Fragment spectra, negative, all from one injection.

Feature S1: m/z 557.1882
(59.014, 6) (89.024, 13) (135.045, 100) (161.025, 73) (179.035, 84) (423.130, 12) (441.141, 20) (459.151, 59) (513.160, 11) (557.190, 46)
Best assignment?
Ion C25H33O14-, likely [M-H]- of C25H34O14; structure open. Energy setting: 27.5.
Assigned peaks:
  59.014 C2H3O2-
  89.024 C3H5O3-
  135.045 C8H7O2-
  161.025 C9H5O3-
  179.035 C9H7O4-
  423.130 C20H23O10-
  441.141 C20H25O11-
  459.151 C20H27O12-
  513.160 C23H29O13-
  557.190 C25H33O14- precursor

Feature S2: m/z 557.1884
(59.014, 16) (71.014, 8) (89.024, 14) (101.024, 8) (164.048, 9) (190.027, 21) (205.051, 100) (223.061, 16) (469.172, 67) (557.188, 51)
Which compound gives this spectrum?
Composition C25H33O14-; not identified further. Energy setting: 27.5.
Assigned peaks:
  59.014 C2H3O2-
  71.014 C3H3O2-
  89.024 C3H5O3-
  101.024 C4H5O3-
  190.027 C10H6O4-•
  205.051 C11H9O4-
  223.061 C11H11O5-
  469.172 C22H29O11-
  557.188 C25H33O14- precursor

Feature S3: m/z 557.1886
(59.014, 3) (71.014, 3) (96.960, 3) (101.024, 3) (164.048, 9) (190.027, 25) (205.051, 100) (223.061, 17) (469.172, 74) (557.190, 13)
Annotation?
Composition C25H33O14-; not identified further. Energy setting: 27.5.
Assigned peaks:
  190.027 C10H6O4-•
  205.051 C11H9O4-
  223.061 C11H11O5-
  469.172 C22H29O11-
  557.190 C25H33O14- precursor

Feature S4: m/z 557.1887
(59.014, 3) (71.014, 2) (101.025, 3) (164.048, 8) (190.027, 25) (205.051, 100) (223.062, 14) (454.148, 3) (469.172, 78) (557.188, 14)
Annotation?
Composition C25H33O14-; not identified further. Energy setting: 27.5.
Assigned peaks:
  190.027 C10H6O4-•
  205.051 C11H9O4-
  223.062 C11H11O5-
  469.172 C22H29O11-
  557.188 C25H33O14- precursor

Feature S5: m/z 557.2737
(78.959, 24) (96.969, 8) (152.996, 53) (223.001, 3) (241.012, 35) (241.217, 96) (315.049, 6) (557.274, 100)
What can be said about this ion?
LPI 15:0, C24H47O12P, [M-H]-; lysophosphatidylinositol by its class-specific fragments. Energy setting: 27.5.
Assigned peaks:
  78.959 O3P-
  96.969 H2O4P-
  152.996 C3H6O5P-
  241.012 C6H10O8P-
  241.217 C15H29O2-
  315.049 C9H16O10P-
  557.274 C24H46O12P- precursor

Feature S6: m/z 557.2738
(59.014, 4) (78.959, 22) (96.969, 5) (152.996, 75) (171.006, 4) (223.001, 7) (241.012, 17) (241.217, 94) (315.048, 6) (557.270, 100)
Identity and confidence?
lysophosphatidylinositol; LPI 15:0; C24H47O12P; [M-H]-. The spectrum gives chain length, not branching or attachment site. Energy setting: 27.5.
Assigned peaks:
  59.014 C2H3O2-
  78.959 O3P-
  96.969 H2O4P-
  152.996 C3H6O5P-
  171.006 C3H8O6P-
  223.001 C6H8O7P-
  241.012 C6H10O8P-
  241.217 C15H29O2-
  315.048 C9H16O10P-
  557.270 C24H46O12P- precursor

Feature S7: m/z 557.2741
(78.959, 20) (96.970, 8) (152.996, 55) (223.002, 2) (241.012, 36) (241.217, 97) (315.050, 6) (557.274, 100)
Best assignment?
Level 3: LPI 15:0 | C24H47O12P | [M-H]-. The spectrum gives chain length, not branching or attachment site. Energy setting: 27.5.
Assigned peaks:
  78.959 O3P-
  96.970 H2O4P-
  152.996 C3H6O5P-
  241.012 C6H10O8P-
  241.217 C15H29O2-
  315.050 C9H16O10P-
  557.274 C24H46O12P- precursor

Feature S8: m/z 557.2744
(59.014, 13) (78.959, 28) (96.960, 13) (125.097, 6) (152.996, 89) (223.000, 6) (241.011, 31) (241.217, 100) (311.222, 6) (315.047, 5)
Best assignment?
lysophosphatidylinositol; LPI 15:0; C24H47O12P; [M-H]-. The spectrum gives chain length, not branching or attachment site. Energy setting: 27.5.
Assigned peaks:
  59.014 C2H3O2-
  78.959 O3P-
  125.097 C8H13O-
  152.996 C3H6O5P-
  241.011 C6H10O8P-
  241.217 C15H29O2-
  311.222 C18H31O4-

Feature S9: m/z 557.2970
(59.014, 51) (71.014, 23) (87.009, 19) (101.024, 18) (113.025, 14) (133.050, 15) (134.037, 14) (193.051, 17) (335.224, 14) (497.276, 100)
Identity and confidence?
Composition C28H45O11-; not identified further. Energy setting: 27.5.
Assigned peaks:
  59.014 C2H3O2-
  71.014 C3H3O2-
  87.009 C3H3O3-
  101.024 C4H5O3-
  113.025 C5H5O3-
  133.050 C5H9O4-
  134.037 C8H6O2-•
  193.051 C10H9O4-
  335.224 C20H31O4-
  497.276 C26H41O9-

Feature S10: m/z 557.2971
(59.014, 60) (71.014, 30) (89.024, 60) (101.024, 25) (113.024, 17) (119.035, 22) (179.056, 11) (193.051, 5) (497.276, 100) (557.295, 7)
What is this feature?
Composition C28H45O11-; not identified further. Energy setting: 27.5.
Assigned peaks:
  59.014 C2H3O2-
  71.014 C3H3O2-
  89.024 C3H5O3-
  101.024 C4H5O3-
  113.024 C5H5O3-
  119.035 C4H7O4-
  179.056 C6H11O6-
  193.051 C10H9O4-
  497.276 C26H41O9-
  557.295 C28H45O11- precursor

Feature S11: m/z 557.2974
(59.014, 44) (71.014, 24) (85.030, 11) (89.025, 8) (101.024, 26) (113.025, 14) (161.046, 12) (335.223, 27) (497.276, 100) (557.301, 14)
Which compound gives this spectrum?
Ion C28H45O11-, likely [M+CH3COO]- of C26H42O9; structure open. Energy setting: 27.5.
Assigned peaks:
  59.014 C2H3O2-
  71.014 C3H3O2-
  85.030 C4H5O2-
  89.025 C3H5O3-
  101.024 C4H5O3-
  113.025 C5H5O3-
  161.046 C6H9O5-
  335.223 C20H31O4-
  497.276 C26H41O9-
  557.301 C28H45O11- precursor

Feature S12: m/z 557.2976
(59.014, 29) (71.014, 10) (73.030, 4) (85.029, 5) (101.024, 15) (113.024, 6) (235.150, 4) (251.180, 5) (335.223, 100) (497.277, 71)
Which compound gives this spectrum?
Composition C28H45O11-; not identified further. Energy setting: 27.5.
Assigned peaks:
  59.014 C2H3O2-
  71.014 C3H3O2-
  73.030 C3H5O2-
  85.029 C4H5O2-
  101.024 C4H5O3-
  113.024 C5H5O3-
  251.180 C19H23-
  335.223 C20H31O4-
  497.277 C26H41O9-

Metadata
Source given for the study: Coptis chinensis
Acquired on: Q Exactive
Dataset: Reference metabolome of Coptis chinensis, several tissues, redundant spectra removed
